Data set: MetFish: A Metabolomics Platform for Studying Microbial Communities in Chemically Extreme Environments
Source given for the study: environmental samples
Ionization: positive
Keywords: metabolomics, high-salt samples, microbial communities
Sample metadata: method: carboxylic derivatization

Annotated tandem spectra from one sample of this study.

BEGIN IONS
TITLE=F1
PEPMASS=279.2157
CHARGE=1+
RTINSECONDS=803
57.0706 6 C4H9+
69.0705 7
73.0653 3 C4H9O+
85.1017 50 C6H13+ (loss of C8H18O5)
89.0601 100 C4H9O2+ (loss of C10H22O3)
90.0636 2
107.0705 3 C4H11O3+ (loss of C10H20O2)
129.1274 4 C8H17O+ (loss of C6H14O4)
133.0859 19 C6H13O3+ (loss of C8H18O2)
151.0969 2 C6H15O4+ (loss of C8H16O)
177.1121 2 C8H17O4+ (loss of C6H14O)
195.1221 4
END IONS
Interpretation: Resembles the [M+H]+ spectrum of Tetraethyleneglycol monobutyl ether (CCCCOCCOCCOCCOCCO, m/z 251.1853); the precursor differs by +C2H4. Formula C14H30O5, [M+H]+. The scaffold is a hypothesis.

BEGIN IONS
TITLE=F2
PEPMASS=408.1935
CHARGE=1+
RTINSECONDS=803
84.0813 8 C5H10N+
86.0969 100 C5H12N+
113.1075 35 C6H13N2+
131.0491 3
146.0963 5 C10H12N+
157.1341 6 C8H17N2O+
160.0754 3
168.0800 3
169.0886 7
170.0963 100 C12H12N+
171.1040 20 C12H13N+•
172.1104 3
174.0913 34 C11H12NO+
186.0912 9 C12H12NO+
202.0859 9 C12H12NO2+
234.0580 21 C12H12NO2S+ (loss of C8H18N2O2)
252.0682 28
319.1480 5 C17H23N2O2S+ (loss of C3H7NO2)
336.1736 27
362.1898 4 C19H28N3O2S+ (loss of CH2O2)
390.1838 8
408.1947 18 precursor
END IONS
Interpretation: C20H30N3O4S+; most likely C20H29N3O4S as [M+H]+. No structure assigned. Class: Naphthalenes.
Structure candidates for C20H29N3O4S [M+H]+, most likely first: CC(O)C(=O)NCCCCCNS(=O)(=O)c1cccc2c(N(C)C)cccc12 (in silico), p=0.21; not listed, p=0.79

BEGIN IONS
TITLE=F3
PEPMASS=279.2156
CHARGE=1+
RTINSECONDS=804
57.0705 5 C4H9+
69.0705 6
73.0654 3 C4H9O+
85.1017 49 C6H13+ (loss of C8H18O5)
89.0601 100 C4H9O2+ (loss of C10H22O3)
90.0635 2
107.0705 3 C4H11O3+ (loss of C10H20O2)
129.1273 3 C8H17O+ (loss of C6H14O4)
133.0859 19 C6H13O3+ (loss of C8H18O2)
151.0965 3 C6H15O4+ (loss of C8H16O)
195.1219 3
END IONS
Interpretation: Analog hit: Tetraethyleneglycol monobutyl ether | CCCCOCCOCCOCCOCCO | [M+H]+ | delta +28.0313 | +C2H4. So [M+H]+ of C14H30O5. The scaffold is a hypothesis.

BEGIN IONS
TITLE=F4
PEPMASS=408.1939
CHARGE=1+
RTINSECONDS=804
84.0813 7 C5H10N+
86.0969 96 C5H12N+
113.1075 32 C6H13N2+
131.0494 3
146.0961 6 C10H12N+
157.1335 5 C8H17N2O+
158.1174 3
169.0880 5
170.0963 100 C12H12N+
171.1040 21 C12H13N+•
172.0751 3
172.1108 4
174.0911 39 C11H12NO+
186.0913 10 C12H12NO+
202.0857 9
234.0580 21 C12H12NO2S+ (loss of C8H18N2O2)
252.0685 26
319.1473 5 C17H23N2O2S+ (loss of C3H7NO2)
336.1736 23
362.1868 4
390.1848 7 C20H28N3O3S+ (loss of H2O)
408.1953 18 precursor
END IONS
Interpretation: C20H30N3O4S+; most likely C20H29N3O4S as [M+H]+. No structure assigned. Class: Naphthalenes.
Structure candidates for C20H29N3O4S [M+H]+, most likely first: CC(O)C(=O)NCCCCCNS(=O)(=O)c1cccc2c(N(C)C)cccc12 (in silico), p=0.21; not listed, p=0.79

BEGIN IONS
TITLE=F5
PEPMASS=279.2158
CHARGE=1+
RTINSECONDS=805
57.0706 6 C4H9+
69.0705 6
73.0654 4 C4H9O+
85.1016 49 C6H13+ (loss of C8H18O5)
89.0601 100 C4H9O2+ (loss of C10H22O3)
90.0633 3
107.0707 2 C4H11O3+ (loss of C10H20O2)
129.1273 4 C8H17O+ (loss of C6H14O4)
133.0859 20 C6H13O3+ (loss of C8H18O2)
151.0965 2 C6H15O4+ (loss of C8H16O)
195.1228 3 C8H19O5+ (loss of C6H12)
END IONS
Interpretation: Level 3: related to the [M+H]+ ion of Tetraethyleneglycol monobutyl ether, CCCCOCCOCCOCCOCCO, with +C2H4 (+28.0313 Da). So [M+H]+ of C14H30O5. The scaffold is a hypothesis.

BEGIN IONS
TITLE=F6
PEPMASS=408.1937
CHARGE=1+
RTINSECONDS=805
84.0812 7 C5H10N+
86.0969 90 C5H12N+
113.1075 34 C6H13N2+
131.0490 3
140.1065 3
146.0959 5 C10H12N+
157.1337 5 C8H17N2O+
168.0804 2
169.0890 4
170.0963 100 C12H12N+
171.1040 17 C12H13N+•
172.1111 4
174.0911 34 C11H12NO+
186.0913 10 C12H12NO+
202.0862 9 C12H12NO2+
234.0581 22 C12H12NO2S+ (loss of C8H18N2O2)
252.0685 25 C12H14NO3S+ (loss of C8H16N2O)
319.1465 4
336.1736 27
362.1894 3
390.1840 6
408.1951 17 precursor
END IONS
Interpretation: C20H30N3O4S+; most likely C20H29N3O4S as [M+H]+. No structure assigned. Class: Naphthalenes.
Structure candidates for C20H29N3O4S [M+H]+, most likely first: CC(O)C(=O)NCCCCCNS(=O)(=O)c1cccc2c(N(C)C)cccc12 (in silico), p=0.21; not listed, p=0.79

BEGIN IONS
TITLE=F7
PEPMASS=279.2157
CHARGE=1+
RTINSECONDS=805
57.0706 5 C4H9+
69.0705 6
73.0653 4 C4H9O+
85.1017 50 C6H13+ (loss of C8H18O5)
89.0601 100 C4H9O2+ (loss of C10H22O3)
90.0637 2
107.0703 4 C4H11O3+ (loss of C10H20O2)
129.1273 3 C8H17O+ (loss of C6H14O4)
133.0859 20 C6H13O3+ (loss of C8H18O2)
151.0966 2 C6H15O4+ (loss of C8H16O)
177.1123 2 C8H17O4+ (loss of C6H14O)
195.1228 3 C8H19O5+ (loss of C6H12)
END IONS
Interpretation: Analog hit: Tetraethyleneglycol monobutyl ether | CCCCOCCOCCOCCOCCO | [M+H]+ | delta +28.0313 | +C2H4. Ion C14H31O5+, neutral C14H30O5. The link is tentative.

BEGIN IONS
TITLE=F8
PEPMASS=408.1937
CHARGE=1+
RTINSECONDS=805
84.0812 7 C5H10N+
86.0969 91 C5H12N+
113.1074 37 C6H13N2+
131.0493 3
146.0960 4 C10H12N+
157.1330 5 C8H17N2O+
160.0752 3
168.0802 3
169.0883 5
170.0962 100 C12H12N+
171.1040 19 C12H13N+•
172.1115 4
174.0911 42 C11H12NO+
186.0911 9 C12H12NO+
202.0858 9 C12H12NO2+
234.0579 25 C12H12NO2S+ (loss of C8H18N2O2)
252.0684 30
319.1465 5
336.1735 28
337.1751 2
390.1843 8 C20H28N3O3S+ (loss of H2O)
408.1949 21 precursor
END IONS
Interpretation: C20H30N3O4S+; most likely C20H29N3O4S as [M+H]+. No structure assigned. Class: Naphthalenes.
Structure candidates for C20H29N3O4S [M+H]+, most likely first: CC(O)C(=O)NCCCCCNS(=O)(=O)c1cccc2c(N(C)C)cccc12 (in silico), p=0.21; not listed, p=0.79

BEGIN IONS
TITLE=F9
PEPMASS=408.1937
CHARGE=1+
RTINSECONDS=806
72.0449 3
84.0812 7 C5H10N+
86.0969 95 C5H12N+
113.1075 35 C6H13N2+
131.0490 3
146.0964 4 C10H12N+
157.1333 5 C8H17N2O+
168.0803 3
169.0882 5
170.0962 100 C12H12N+
171.1040 21 C12H13N+•
172.1105 3
174.0911 36 C11H12NO+
186.0912 10 C12H12NO+
202.0865 7 C12H12NO2+
234.0579 22 C12H12NO2S+ (loss of C8H18N2O2)
252.0683 28
319.1476 6 C17H23N2O2S+ (loss of C3H7NO2)
336.1736 24
362.1894 3
390.1842 8 C20H28N3O3S+ (loss of H2O)
408.1950 21 precursor
END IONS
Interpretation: C20H30N3O4S+; most likely C20H29N3O4S as [M+H]+. No structure assigned. Class: Naphthalenes.
Structure candidates for C20H29N3O4S [M+H]+, most likely first: CC(O)C(=O)NCCCCCNS(=O)(=O)c1cccc2c(N(C)C)cccc12 (in silico), p=0.21; not listed, p=0.79

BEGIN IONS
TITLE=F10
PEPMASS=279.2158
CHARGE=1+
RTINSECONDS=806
57.0706 5 C4H9+
69.0704 6
73.0653 3 C4H9O+
85.1016 46 C6H13+ (loss of C8H18O5)
89.0601 100 C4H9O2+ (loss of C10H22O3)
90.0636 2
107.0705 3 C4H11O3+ (loss of C10H20O2)
129.1274 4 C8H17O+ (loss of C6H14O4)
133.0858 19 C6H13O3+ (loss of C8H18O2)
151.0962 3 C6H15O4+ (loss of C8H16O)
195.1224 3 C8H19O5+ (loss of C6H12)
END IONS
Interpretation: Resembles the [M+H]+ spectrum of Tetraethyleneglycol monobutyl ether (CCCCOCCOCCOCCOCCO, m/z 251.1853); the precursor differs by +C2H4. Formula C14H30O5, [M+H]+. The formula is firmer than the structure.

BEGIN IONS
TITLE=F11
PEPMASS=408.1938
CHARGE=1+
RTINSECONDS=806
84.0813 7 C5H10N+
86.0969 99 C5H12N+
113.1075 35 C6H13N2+
131.0489 3
140.1065 3
146.0966 5 C10H12N+
157.1336 6 C8H17N2O+
159.0674 3
169.0886 4
170.0962 100 C12H12N+
171.1037 20 C12H13N+•
172.1108 3
174.0912 38 C11H12NO+
186.0907 10
202.0859 8 C12H12NO2+
234.0582 20 C12H12NO2S+ (loss of C8H18N2O2)
252.0684 28
319.1479 4
336.1736 27
362.1889 3
390.1830 9
408.1945 19 precursor
END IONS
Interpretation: C20H30N3O4S+; most likely C20H29N3O4S as [M+H]+. No structure assigned. Class: Naphthalenes.
Structure candidates for C20H29N3O4S [M+H]+, most likely first: CC(O)C(=O)NCCCCCNS(=O)(=O)c1cccc2c(N(C)C)cccc12 (in silico), p=0.21; not listed, p=0.79

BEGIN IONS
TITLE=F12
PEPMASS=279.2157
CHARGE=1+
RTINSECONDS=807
57.0706 5 C4H9+
69.0705 6
73.0654 4 C4H9O+
85.1016 51 C6H13+ (loss of C8H18O5)
89.0601 100 C4H9O2+ (loss of C10H22O3)
90.0633 2
107.0706 3 C4H11O3+ (loss of C10H20O2)
129.1276 3 C8H17O+ (loss of C6H14O4)
133.0859 20 C6H13O3+ (loss of C8H18O2)
177.1122 2 C8H17O4+ (loss of C6H14O)
195.1225 3 C8H19O5+ (loss of C6H12)
END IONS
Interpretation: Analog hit: Tetraethyleneglycol monobutyl ether | CCCCOCCOCCOCCOCCO | [M+H]+ | delta +28.0313 | +C2H4. So [M+H]+ of C14H30O5. The scaffold is a hypothesis.

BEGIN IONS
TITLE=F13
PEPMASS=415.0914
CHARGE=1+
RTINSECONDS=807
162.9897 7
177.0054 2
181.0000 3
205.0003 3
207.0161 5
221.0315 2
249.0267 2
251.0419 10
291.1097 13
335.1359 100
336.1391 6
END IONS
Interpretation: Not annotated.

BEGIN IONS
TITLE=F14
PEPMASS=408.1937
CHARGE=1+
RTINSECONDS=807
84.0812 8 C5H10N+
86.0969 93 C5H12N+
113.1075 35 C6H13N2+
131.0495 4
146.0963 6 C10H12N+
157.1336 5 C8H17N2O+
168.0804 3
169.0889 6
170.0963 100 C12H12N+
171.1038 19 C12H13N+•
172.1104 3
174.0912 35 C11H12NO+
184.0756 3
186.0911 11 C12H12NO+
202.0863 9 C12H12NO2+
234.0580 22 C12H12NO2S+ (loss of C8H18N2O2)
252.0685 26 C12H14NO3S+ (loss of C8H16N2O)
319.1481 4
336.1735 27
362.1895 3
390.1842 8
408.1949 18 precursor
END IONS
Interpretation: C20H30N3O4S+; most likely C20H29N3O4S as [M+H]+. No structure assigned. Class: Naphthalenes.
Structure candidates for C20H29N3O4S [M+H]+, most likely first: CC(O)C(=O)NCCCCCNS(=O)(=O)c1cccc2c(N(C)C)cccc12 (in silico), p=0.21; not listed, p=0.79

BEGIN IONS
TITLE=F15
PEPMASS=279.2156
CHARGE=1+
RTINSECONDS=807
57.0706 5 C4H9+
69.0704 7
73.0653 3 C4H9O+
85.1016 50 C6H13+ (loss of C8H18O5)
89.0601 100 C4H9O2+ (loss of C10H22O3)
107.0704 3 C4H11O3+ (loss of C10H20O2)
129.1273 3 C8H17O+ (loss of C6H14O4)
133.0859 21 C6H13O3+ (loss of C8H18O2)
151.0960 3 C6H15O4+ (loss of C8H16O)
177.1122 3 C8H17O4+ (loss of C6H14O)
195.1231 3 C8H19O5+ (loss of C6H12)
END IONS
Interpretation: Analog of Tetraethyleneglycol monobutyl ether (CCCCOCCOCCOCCOCCO); mass difference +28.0313, +C2H4. Likely C14H30O5, observed as [M+H]+. The link is tentative.

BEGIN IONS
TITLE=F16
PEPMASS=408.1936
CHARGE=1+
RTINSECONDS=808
84.0813 7 C5H10N+
86.0969 92 C5H12N+
87.1000 2
113.1074 36 C6H13N2+
131.0489 3
146.0961 3
157.1333 7 C8H17N2O+
168.0804 3
169.0886 6
170.0962 100 C12H12N+
171.1038 22 C12H13N+•
172.1114 4
174.0912 34 C11H12NO+
184.0751 3
186.0912 9 C12H12NO+
202.0860 9 C12H12NO2+
234.0581 22 C12H12NO2S+ (loss of C8H18N2O2)
252.0685 27 C12H14NO3S+ (loss of C8H16N2O)
319.1463 3
336.1736 28
390.1844 7 C20H28N3O3S+ (loss of H2O)
408.1947 21 precursor
END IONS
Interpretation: C20H30N3O4S+; most likely C20H29N3O4S as [M+H]+. No structure assigned. Class: Naphthalenes.
Structure candidates for C20H29N3O4S [M+H]+, most likely first: CC(O)C(=O)NCCCCCNS(=O)(=O)c1cccc2c(N(C)C)cccc12 (in silico), p=0.21; not listed, p=0.79

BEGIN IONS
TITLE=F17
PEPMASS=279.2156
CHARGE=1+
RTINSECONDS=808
57.0706 4 C4H9+
69.0705 6
73.0654 3 C4H9O+
85.1017 48 C6H13+ (loss of C8H18O5)
89.0601 100 C4H9O2+ (loss of C10H22O3)
90.0633 2
107.0704 2 C4H11O3+ (loss of C10H20O2)
129.1275 2 C8H17O+ (loss of C6H14O4)
133.0859 18 C6H13O3+ (loss of C8H18O2)
177.1124 2 C8H17O4+ (loss of C6H14O)
195.1222 3 C8H19O5+ (loss of C6H12)
END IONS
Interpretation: Level 3: related to the [M+H]+ ion of Tetraethyleneglycol monobutyl ether, CCCCOCCOCCOCCOCCO, with +C2H4 (+28.0313 Da). Ion C14H31O5+, neutral C14H30O5. Treat the relationship as a lead only.

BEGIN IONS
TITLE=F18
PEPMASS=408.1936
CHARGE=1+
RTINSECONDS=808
72.0450 3
84.0813 6 C5H10N+
86.0969 93 C5H12N+
113.1075 34 C6H13N2+
131.0492 3
146.0957 4
157.1330 7 C8H17N2O+
169.0889 5
170.0962 100 C12H12N+
171.1039 19 C12H13N+•
172.1104 3
174.0912 36 C11H12NO+
186.0911 9 C12H12NO+
202.0859 11 C12H12NO2+
234.0581 21 C12H12NO2S+ (loss of C8H18N2O2)
252.0684 22
253.0711 3
319.1484 5 C17H23N2O2S+ (loss of C3H7NO2)
336.1736 26
362.1890 3
390.1838 8
408.1953 19 precursor
END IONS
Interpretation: C20H30N3O4S+; most likely C20H29N3O4S as [M+H]+. No structure assigned. Class: Naphthalenes.
Structure candidates for C20H29N3O4S [M+H]+, most likely first: CC(O)C(=O)NCCCCCNS(=O)(=O)c1cccc2c(N(C)C)cccc12 (in silico), p=0.21; not listed, p=0.79

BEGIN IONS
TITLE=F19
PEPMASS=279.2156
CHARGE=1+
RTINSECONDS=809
57.0706 6 C4H9+
69.0706 6
73.0655 2 C4H9O+
85.1016 50 C6H13+ (loss of C8H18O5)
89.0601 100 C4H9O2+ (loss of C10H22O3)
107.0706 3 C4H11O3+ (loss of C10H20O2)
129.1274 4 C8H17O+ (loss of C6H14O4)
133.0859 22 C6H13O3+ (loss of C8H18O2)
177.1117 3 C8H17O4+ (loss of C6H14O)
195.1224 3 C8H19O5+ (loss of C6H12)
END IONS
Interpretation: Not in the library, but it fragments like Tetraethyleneglycol monobutyl ether (CCCCOCCOCCOCCOCCO) offset by +28.0313 = +C2H4. So [M+H]+ of C14H30O5. Treat the relationship as a lead only.

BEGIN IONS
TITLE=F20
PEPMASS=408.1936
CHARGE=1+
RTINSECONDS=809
72.0449 3
84.0812 6 C5H10N+
86.0969 87 C5H12N+
113.1075 32 C6H13N2+
146.0958 4 C10H12N+
157.1331 4 C8H17N2O+
168.0804 4
169.0889 5
170.0963 100 C12H12N+
171.1039 20 C12H13N+•
172.1109 3
174.0911 34 C11H12NO+
184.0757 3
186.0913 10 C12H12NO+
202.0858 8 C12H12NO2+
234.0580 20 C12H12NO2S+ (loss of C8H18N2O2)
252.0686 25 C12H14NO3S+ (loss of C8H16N2O)
319.1462 4
336.1736 22
362.1891 4
390.1839 7
408.1949 14 precursor
END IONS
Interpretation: C20H30N3O4S+; most likely C20H29N3O4S as [M+H]+. No structure assigned. Class: Naphthalenes.
Structure candidates for C20H29N3O4S [M+H]+, most likely first: CC(O)C(=O)NCCCCCNS(=O)(=O)c1cccc2c(N(C)C)cccc12 (in silico), p=0.21; not listed, p=0.79

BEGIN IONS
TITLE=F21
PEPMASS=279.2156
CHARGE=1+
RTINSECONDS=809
57.0706 5 C4H9+
69.0705 6
73.0654 3 C4H9O+
85.1016 51 C6H13+ (loss of C8H18O5)
89.0601 100 C4H9O2+ (loss of C10H22O3)
107.0705 3 C4H11O3+ (loss of C10H20O2)
129.1273 3 C8H17O+ (loss of C6H14O4)
133.0859 19 C6H13O3+ (loss of C8H18O2)
151.0959 3 C6H15O4+ (loss of C8H16O)
177.1116 2 C8H17O4+ (loss of C6H14O)
195.1226 3 C8H19O5+ (loss of C6H12)
END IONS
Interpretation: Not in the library, but it fragments like Tetraethyleneglycol monobutyl ether (CCCCOCCOCCOCCOCCO) offset by +28.0313 = +C2H4. Formula C14H30O5, [M+H]+. The link is tentative.

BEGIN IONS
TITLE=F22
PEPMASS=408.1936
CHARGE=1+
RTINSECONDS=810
84.0813 7 C5H10N+
86.0969 86 C5H12N+
113.1075 30 C6H13N2+
131.0489 3
146.0960 5 C10H12N+
157.1335 5 C8H17N2O+
168.0802 4
169.0887 6
170.0963 100 C12H12N+
171.1039 19 C12H13N+•
172.1109 4
174.0911 34 C11H12NO+
186.0911 9 C12H12NO+
202.0861 8 C12H12NO2+
234.0580 20 C12H12NO2S+ (loss of C8H18N2O2)
252.0684 26
319.1465 4
336.1738 21 C17H26N3O2S+ (loss of C3H4O2)
337.1761 2
362.1881 3
390.1847 8 C20H28N3O3S+ (loss of H2O)
408.1949 16 precursor
END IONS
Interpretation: C20H30N3O4S+; most likely C20H29N3O4S as [M+H]+. No structure assigned. Class: Naphthalenes.
Structure candidates for C20H29N3O4S [M+H]+, most likely first: CC(O)C(=O)NCCCCCNS(=O)(=O)c1cccc2c(N(C)C)cccc12 (in silico), p=0.21; not listed, p=0.79

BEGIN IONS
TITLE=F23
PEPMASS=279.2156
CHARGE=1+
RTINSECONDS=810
57.0706 5 C4H9+
69.0705 5
73.0653 4 C4H9O+
85.1016 48 C6H13+ (loss of C8H18O5)
86.1051 2
89.0601 100 C4H9O2+ (loss of C10H22O3)
90.0632 2
107.0705 2 C4H11O3+ (loss of C10H20O2)
129.1273 4 C8H17O+ (loss of C6H14O4)
133.0858 19 C6H13O3+ (loss of C8H18O2)
151.0960 2 C6H15O4+ (loss of C8H16O)
177.1122 2 C8H17O4+ (loss of C6H14O)
195.1226 3 C8H19O5+ (loss of C6H12)
END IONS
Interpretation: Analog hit: Tetraethyleneglycol monobutyl ether | CCCCOCCOCCOCCOCCO | [M+H]+ | delta +28.0313 | +C2H4. That gives C14H30O5 ([M+H]+). The scaffold is a hypothesis.

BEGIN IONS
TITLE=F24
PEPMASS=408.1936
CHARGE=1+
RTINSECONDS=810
84.0812 8 C5H10N+
86.0969 89 C5H12N+
113.1074 30 C6H13N2+
131.0487 4
146.0960 4 C10H12N+
157.1332 4
168.0803 4
169.0883 7
170.0962 100 C12H12N+
171.1038 21 C12H13N+•
172.1109 3
174.0911 39 C11H12NO+
184.0751 3
186.0909 12 C12H12NO+
202.0856 10
234.0579 21 C12H12NO2S+ (loss of C8H18N2O2)
252.0684 23
319.1470 3
336.1734 24
362.1884 4
390.1858 6 C20H28N3O3S+ (loss of H2O)
408.1954 18 precursor
END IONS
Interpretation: C20H30N3O4S+; most likely C20H29N3O4S as [M+H]+. No structure assigned. Class: Naphthalenes.
Structure candidates for C20H29N3O4S [M+H]+, most likely first: CC(O)C(=O)NCCCCCNS(=O)(=O)c1cccc2c(N(C)C)cccc12 (in silico), p=0.21; not listed, p=0.79

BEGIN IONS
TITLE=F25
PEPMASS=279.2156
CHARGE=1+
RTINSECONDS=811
57.0706 5 C4H9+
69.0704 5
73.0654 3 C4H9O+
85.1016 45 C6H13+ (loss of C8H18O5)
89.0601 100 C4H9O2+ (loss of C10H22O3)
90.0632 3
107.0706 2 C4H11O3+ (loss of C10H20O2)
129.1273 4 C8H17O+ (loss of C6H14O4)
133.0859 19 C6H13O3+ (loss of C8H18O2)
151.0965 3 C6H15O4+ (loss of C8H16O)
195.1225 2 C8H19O5+ (loss of C6H12)
END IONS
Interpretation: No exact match. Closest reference: Tetraethyleneglycol monobutyl ether, CCCCOCCOCCOCCOCCO ([M+H]+ 251.1853), shifted by +28.0313 (+C2H4). Formula C14H30O5, [M+H]+. The formula is firmer than the structure.
